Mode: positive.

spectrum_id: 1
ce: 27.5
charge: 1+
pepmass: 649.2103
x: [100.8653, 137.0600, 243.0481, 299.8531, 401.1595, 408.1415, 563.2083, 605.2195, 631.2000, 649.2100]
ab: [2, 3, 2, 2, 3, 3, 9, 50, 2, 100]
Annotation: Composition C29H38NaO15+; not identified further. Confidence 0.94.
Peaks:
137.0600: C8H9O2+
401.1595: C22H25O7+
605.2195: C28H38NaO13+
631.2000: C29H36NaO14+
649.2100: C29H38NaO15+ (precursor)

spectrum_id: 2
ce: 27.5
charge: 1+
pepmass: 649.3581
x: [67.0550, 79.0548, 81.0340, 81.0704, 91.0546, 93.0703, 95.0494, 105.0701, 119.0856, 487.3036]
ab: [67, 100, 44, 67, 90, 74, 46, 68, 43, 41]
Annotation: Composition C35H53O11+; not identified further. Confidence 0.94.
Peaks:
67.0550: C5H7+
79.0548: C6H7+
81.0340: C5H5O+
81.0704: C6H9+
91.0546: C7H7+
93.0703: C7H9+
95.0494: C6H7O+
105.0701: C8H9+
119.0856: C9H11+

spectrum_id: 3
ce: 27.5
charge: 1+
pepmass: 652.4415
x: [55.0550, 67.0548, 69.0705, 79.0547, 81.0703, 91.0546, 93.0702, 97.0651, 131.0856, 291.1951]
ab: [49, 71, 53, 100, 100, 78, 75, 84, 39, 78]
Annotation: Ion C36H62NO9+, likely [M+NH4]+ of C36H58O9; structure open. Confidence 0.81.
Peaks:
55.0550: C4H7+
67.0548: C5H7+
69.0705: C5H9+
79.0547: C6H7+
81.0703: C6H9+
91.0546: C7H7+
93.0702: C7H9+
97.0651: C6H9O+
131.0856: C10H11+
291.1951: C18H27O3+

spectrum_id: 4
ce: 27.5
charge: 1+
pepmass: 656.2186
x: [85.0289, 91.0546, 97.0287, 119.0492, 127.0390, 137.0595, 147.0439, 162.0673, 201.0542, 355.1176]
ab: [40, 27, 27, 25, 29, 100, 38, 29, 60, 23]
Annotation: Ion C29H38NO16+, likely [M+NH4]+ of C29H34O16; structure open. Confidence 0.98.
Peaks:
85.0289: C4H5O2+
91.0546: C7H7+
97.0287: C5H5O2+
119.0492: C8H7O+
127.0390: C6H7O3+
137.0595: C8H9O2+
147.0439: C9H7O2+
162.0673: C10H10O2+•
201.0542: C12H9O3+
355.1176: C20H19O6+

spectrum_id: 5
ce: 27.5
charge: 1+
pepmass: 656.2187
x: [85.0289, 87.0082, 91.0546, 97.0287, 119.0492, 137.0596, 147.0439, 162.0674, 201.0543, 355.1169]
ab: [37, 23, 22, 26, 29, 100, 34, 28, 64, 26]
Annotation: Ion C29H38NO16+, likely [M+NH4]+ of C29H34O16; structure open. Confidence 0.99.
Peaks:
85.0289: C4H5O2+
87.0082: C3H3O3+
91.0546: C7H7+
97.0287: C5H5O2+
119.0492: C8H7O+
137.0596: C8H9O2+
147.0439: C9H7O2+
162.0674: C10H10O2+•
201.0543: C12H9O3+
355.1169: C20H19O6+

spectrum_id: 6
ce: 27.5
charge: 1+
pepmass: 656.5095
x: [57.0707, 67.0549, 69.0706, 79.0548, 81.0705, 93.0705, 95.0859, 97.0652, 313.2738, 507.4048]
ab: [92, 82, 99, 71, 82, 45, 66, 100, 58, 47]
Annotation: Ion C37H70NO8+, likely [M+NH4]+ of C37H66O8; structure open. Class: Fatty Acyls. Confidence 0.99.
Chance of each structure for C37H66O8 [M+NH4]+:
CCCCCCCCCCCCCCCC(=O)OCC(O)COC(=O)CC=CCC1C(O)CC(O)C1C=CC(O)CCCCC 0.08
Bullatalicin, CCCCCCCCCCC(O)C1CCC(C(O)CCC(O)C2CCC(CCCCCCCC(O)CC3=CC(C)OC3=O)O2)O1 0.04
not listed 0.88
Peaks:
57.0707: C4H9+
67.0549: C5H7+
69.0706: C5H9+
79.0548: C6H7+
81.0705: C6H9+
93.0705: C7H9+
95.0859: C7H11+
97.0652: C6H9O+
313.2738: C19H37O3+
507.4048: C31H55O5+

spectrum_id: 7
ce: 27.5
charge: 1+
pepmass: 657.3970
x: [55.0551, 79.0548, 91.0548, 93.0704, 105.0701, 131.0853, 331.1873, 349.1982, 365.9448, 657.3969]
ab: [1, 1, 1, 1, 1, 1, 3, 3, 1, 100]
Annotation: Ion C36H58NaO9+, likely [M+Na]+ of C36H58O9; structure open. Class: Carboxylic acids and derivatives. Confidence 0.98.
Peaks:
55.0551: C4H7+
79.0548: C6H7+
91.0548: C7H7+
93.0704: C7H9+
105.0701: C8H9+
131.0853: C10H11+
331.1873: C18H28NaO4+
349.1982: C18H30NaO5+
657.3969: C36H58NaO9+ (precursor)

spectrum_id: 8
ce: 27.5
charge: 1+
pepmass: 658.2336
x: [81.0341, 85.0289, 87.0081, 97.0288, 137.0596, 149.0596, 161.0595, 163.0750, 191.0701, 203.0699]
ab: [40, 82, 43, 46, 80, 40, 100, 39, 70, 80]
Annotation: Ion C29H40NO16+, likely [M+NH4]+ of C29H36O16; structure open. Confidence 0.99.
Peaks:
81.0341: C5H5O+
85.0289: C4H5O2+
87.0081: C3H3O3+
97.0288: C5H5O2+
137.0596: C8H9O2+
149.0596: C9H9O2+
161.0595: C10H9O2+
163.0750: C10H11O2+
191.0701: C11H11O3+
203.0699: C12H11O3+

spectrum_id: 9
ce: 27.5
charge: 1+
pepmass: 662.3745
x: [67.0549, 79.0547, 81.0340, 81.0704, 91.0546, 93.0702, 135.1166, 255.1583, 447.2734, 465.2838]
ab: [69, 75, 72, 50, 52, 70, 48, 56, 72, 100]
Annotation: Ion C32H56NO13+, likely [M+NH4]+ of C32H52O13; structure open. Confidence 0.93.
Peaks:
67.0549: C5H7+
79.0547: C6H7+
81.0340: C5H5O+
81.0704: C6H9+
91.0546: C7H7+
93.0702: C7H9+
135.1166: C10H15+
465.2838: C26H41O7+

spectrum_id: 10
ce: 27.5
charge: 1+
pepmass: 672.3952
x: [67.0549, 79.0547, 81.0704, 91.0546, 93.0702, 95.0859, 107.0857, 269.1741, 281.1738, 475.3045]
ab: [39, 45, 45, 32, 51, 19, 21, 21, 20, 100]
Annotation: Ion C34H58NO12+, likely [M+NH4]+ of C34H54O12; structure open. Confidence 0.87.
Peaks:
67.0549: C5H7+
79.0547: C6H7+
81.0704: C6H9+
91.0546: C7H7+
93.0702: C7H9+
95.0859: C7H11+
107.0857: C8H11+
269.1741: C15H25O4+
475.3045: C28H43O6+

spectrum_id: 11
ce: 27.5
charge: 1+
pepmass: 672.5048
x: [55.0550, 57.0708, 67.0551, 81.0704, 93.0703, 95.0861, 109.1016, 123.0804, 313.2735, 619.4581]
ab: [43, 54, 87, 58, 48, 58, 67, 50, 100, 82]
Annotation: Ion C37H70NO9+, likely [M+NH4]+ of C37H66O9; structure open. Class: Fatty Acyls. Confidence 0.99.
Peaks:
55.0550: C4H7+
57.0708: C4H9+
67.0551: C5H7+
81.0704: C6H9+
93.0703: C7H9+
95.0861: C7H11+
109.1016: C8H13+
123.0804: C8H11O+
313.2735: C19H37O3+
619.4581: C37H63O7+

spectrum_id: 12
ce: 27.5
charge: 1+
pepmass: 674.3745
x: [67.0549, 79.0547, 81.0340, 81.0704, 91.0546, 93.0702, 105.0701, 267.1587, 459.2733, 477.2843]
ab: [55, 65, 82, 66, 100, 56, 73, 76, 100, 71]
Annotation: Ion C33H56NO13+, likely [M+NH4]+ of C33H52O13; structure open. Confidence 0.91.
Peaks:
67.0549: C5H7+
79.0547: C6H7+
81.0340: C5H5O+
81.0704: C6H9+
91.0546: C7H7+
93.0702: C7H9+
105.0701: C8H9+
267.1587: C15H23O4+
477.2843: C27H41O7+

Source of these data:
Source given for the study: Alsophila spinulosa
Acquired on: Q Exactive
Project: Reference metabolome of Alsophila spinulosa, several tissues, redundant spectra removed
